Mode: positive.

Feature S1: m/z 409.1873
188.073 100 [C11H10NO2+]
205.098 55 [C11H13N2O2+]
183.104 10
249.109 10
229.124 8 [C15H17O2+]
342.163 8
211.097 8 [C11H15O4+]
262.133 7 [C17H16N3+]
325.194 7 [C20H25N2O2+]
189.077 7
337.175 6
144.083 6
249.050 5
283.047 5 [C13H7N4O4+]
389.329 5
233.082 5
146.061 5 [C9H8NO+]
249.181 4
362.224 4
392.210 4
206.100 4
385.223 4
Identity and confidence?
The ion is C22H25N4O4+. Likely class: Indoles and derivatives. (p = 0.98). Retention time: 84 s.

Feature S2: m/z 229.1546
229.155 100 [precursor]
116.071 40 [C5H10NO2+]
86.097 8 [C5H12N+]
211.099 5
132.102 4 [C6H14NO2+]
192.184 4
155.113 3
168.069 3
133.070 3
153.093 3 [C9H13O2+]
205.100 3
142.988 2
149.071 2 [C8H9N2O+]
165.096 2
139.112 2 [C9H15O+]
111.076 2
129.100 2
190.050 2
165.049 2
210.195 2
Annotation?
Ion C11H21N2O3+, likely [M+H]+ of C11H20N2O3; structure open. Likely class: Carboxylic acids and derivatives. (p = 0.92). Retention time: 106 s.
Possible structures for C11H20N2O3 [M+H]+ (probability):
- H-Ile-Pro-OH, CCC(C)C(N)C(=O)N1CCCC1C(=O)O: 0.09
- Leucylproline, CC(C)CC(N)C(=O)N1CCCC1C(=O)O: 0.04
- other: 0.87

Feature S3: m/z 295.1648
295.165 100 [precursor]
136.076 99 [C8H10NO+]
137.083 15 [C5H13O4+]
235.090 12
146.095 10
181.157 10
225.169 10
235.121 10
201.126 9
158.116 9
119.041 8
130.087 8 [C6H12NO2+]
279.059 8
121.064 8
282.181 8
133.049 8 [C5H9O4+]
151.052 8 [C7H7N2O2+]
247.244 7
259.212 7
276.195 7
237.110 7
275.153 7
What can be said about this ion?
Ion C15H23N2O4+, likely [M+H]+ of C15H22N2O4; structure open. Likely class: Carboxylic acids and derivatives. (p = 0.92). Retention time: 129 s.

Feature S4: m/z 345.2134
345.212 100 [precursor]
214.118 60 [C9H16N3O3+]
327.203 54 [C15H27N4O4+]
246.147 50 [C10H20N3O4+]
185.081 31 [C9H13O4+]
229.116 20
187.107 20 [C8H15N2O3+]
328.192 19
311.128 15
163.077 13 [C10H11O2+]
211.109 11 [C10H15N2O3+]
247.148 11
133.090 9
211.070 9
181.048 9
212.088 9
177.110 7
257.098 7
293.117 7
300.190 7
247.120 6 [C12H15N4O2+]
199.077 6
What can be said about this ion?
Ion C15H29N4O5+, likely [M+H]+ of C15H28N4O5; structure open. (p = 0.93). Retention time: 138 s.

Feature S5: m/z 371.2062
191.144 100 [C13H19O+]
209.153 67 [C13H21O2+]
133.105 50
369.224 49
137.097 29 [C9H13O+]
210.159 28
369.187 26
192.147 19
149.138 13
133.085 11
355.117 9
217.089 9
351.213 8
253.179 7 [C15H25O3+]
163.145 7
325.061 7
110.069 7
173.142 7
121.093 7
355.320 6
243.100 6
223.103 6
What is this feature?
The ion is C19H31O7+. (p = 0.97). Retention time: 181 s.

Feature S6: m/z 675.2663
313.093 100 [C14H17O8+]
151.041 68 [C8H7O3+]
181.050 28 [C9H9O4+]
169.050 16 [C8H9O4+]
343.102 12 [C15H19O9+]
314.094 11
327.161 10 [C20H23O4+]
163.078 9
152.043 8
221.119 7 [C13H17O3+]
295.090 7
369.168 6
137.060 5 [C8H9O2+]
277.075 5
328.157 5
177.091 5 [C11H13O2+]
345.174 5 [C20H25O5+]
255.106 4
351.208 4
369.136 4
95.057 4
170.050 4
Which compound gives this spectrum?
Ion C34H43O14+, likely [M+H]+ of C34H42O14; structure open. (p = 0.95). Retention time: 212 s.
Possible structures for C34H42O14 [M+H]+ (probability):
- COc1cc(CC(CO)C(CO)Cc2ccc(OC3OC(COC(=O)c4ccc(O)c(OC)c4)C(O)C(O)C3O)c(OC)c2)ccc1O: 0.44
- other: 0.56

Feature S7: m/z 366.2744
366.275 100 [precursor]
156.078 17 [C6H10N3O2+]
110.072 14 [C5H8N3+]
348.258 10
349.254 2
320.273 2 [C19H34N3O+]
167.111 1
157.084 1
151.074 1
151.115 1
138.066 1 [C6H8N3O+]
171.116 1
210.114 1 [C11H16NO3+]
95.063 1
357.209 1
149.095 1
237.066 1
248.094 1
184.128 1
125.093 1
321.209 1
221.151 1
Annotation?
Ion C20H36N3O3+, likely [M+H]+ of C20H35N3O3; structure open. (p = 0.90). Retention time: 304 s.
Possible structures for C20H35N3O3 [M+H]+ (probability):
- C14:0 N-Acyl Histidine, CCCCCCCCCCCCCC(=O)NC(Cc1cnc[nH]1)C(=O)O: 0.31
- CCCCCCCCCCCC(=O)NC(Cc1cnc[nH]1)C(=O)OCC: 0.04
- other: 0.65

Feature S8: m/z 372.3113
372.310 100 [precursor]
313.238 11 [C18H33O4+]
85.031 9
314.236 2 [C17H32NO4+]
337.266 2
109.103 2 [C8H13+]
268.265 1 [C17H34NO+]
156.114 1
210.199 1
155.106 1 [C9H15O2+]
200.177 1
175.074 1
357.228 1
243.200 1
277.215 1
211.179 1
319.228 1
354.298 1
203.184 1
86.031 1
193.191 1
335.215 1
Identity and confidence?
The ion is C21H42NO4+. Likely class: Fatty Acyls. (p = 0.95). Retention time: 342 s.

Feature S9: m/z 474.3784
474.379 100 [precursor]
236.149 57 [C10H22NO5+]
133.085 13
456.366 12
217.197 11 [C16H25+]
117.092 10 [C6H13O2+]
147.118 9 [C11H15+]
135.112 9
167.107 8 [C10H15O2+]
259.121 8 [C12H19O6+]
381.294 8
145.102 8 [C11H13+]
173.130 7
211.128 7
321.128 7
214.172 7
219.143 7
411.151 7
337.197 7
441.357 7
224.141 7
251.086 7
Which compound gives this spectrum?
Level 3: LDGTS 16:0 | C26H51NO6 | [M+H]+. Branching and the place of the chain on the backbone are not determined. Retention time: 377 s.

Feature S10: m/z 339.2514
293.211 100 [C18H29O3+]
339.252 59 [precursor]
337.102 45
294.213 23
321.239 15
276.204 9
337.330 6
323.255 6
337.244 6
275.198 6
154.966 5
99.078 4
265.275 4
322.238 4
125.095 4
95.086 4 [C7H11+]
138.141 4
219.135 4
266.213 4
127.074 3
97.064 3
193.126 3
Annotation?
The ion is C20H35O4+. (p = 0.92). Retention time: 410 s.

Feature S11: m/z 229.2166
229.217 100 [precursor]
103.076 7 [C5H11O2+]
89.060 3
117.092 2 [C6H13O2+]
145.124 1
159.140 1
85.102 1 [C6H13+]
97.101 1 [C7H13+]
191.179 1
95.086 1 [C7H11+]
83.087 1 [C6H11+]
125.096 1 [C8H13O+]
173.154 1
97.066 1 [C6H9O+]
135.118 1
101.060 1 [C5H9O2+]
211.206 1
107.086 1 [C8H11+]
131.106 1
149.136 1
111.118 1 [C8H15+]
187.175 1
Which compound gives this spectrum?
C14H28O2, [M+H]+: FA 14:0 or an isomer (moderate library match). Retention time: 420 s.

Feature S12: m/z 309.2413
309.242 100 [precursor]
277.219 94 [C18H29O2+]
179.145 51 [C12H19O+]
307.227 27
307.264 18
278.221 17
293.285 13
93.071 12 [C7H9+]
95.086 12 [C7H11+]
177.127 12 [C12H17O+]
307.160 11
161.138 10
99.080 9 [C6H11O+]
163.115 9
107.087 9 [C8H11+]
167.144 9 [C11H19O+]
293.226 8
105.071 8 [C8H9+]
181.120 8
137.101 8
171.116 8
229.219 7
Identity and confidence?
The ion is C19H33O3+. (p = 0.90). Retention time: 421 s.

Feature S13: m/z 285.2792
285.278 100 [precursor]
257.249 79 [C16H33O2+]
103.076 11 [C5H11O2+]
275.256 10
258.258 10
202.138 7
109.097 7
259.267 6
123.084 6
163.141 5
226.116 5
183.134 5
89.064 5
115.073 5
107.089 5
267.162 5
151.111 5
181.127 5
101.057 5
187.163 4
201.186 4 [C12H25O2+]
139.109 4
What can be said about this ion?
[M+H]+ of C18H36O2: ethyl hexadecanoate, CCCCCCCCCCCCCCCC(=O)OCC, or an isomer much like it. Likely class: Fatty Acyls. (p = 1.00). Retention time: 529 s.
Possible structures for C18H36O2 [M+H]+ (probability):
- ethyl hexadecanoate, CCCCCCCCCCCCCCCC(=O)OCC: 0.43
- other: 0.57

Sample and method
Species: Homo sapiens
Mass spectrometer: maXis
Preparation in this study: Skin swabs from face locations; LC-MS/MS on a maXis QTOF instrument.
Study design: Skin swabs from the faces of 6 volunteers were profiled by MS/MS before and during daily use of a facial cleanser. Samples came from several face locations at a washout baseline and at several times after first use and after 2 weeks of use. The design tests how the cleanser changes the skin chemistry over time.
Sample: treatment: Colgate facial cleanser; material: facial skin swab; time: day 1, 0 hours after first use
Data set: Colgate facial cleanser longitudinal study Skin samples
Tags: Facial cleanser, skin, temporal
MassIVE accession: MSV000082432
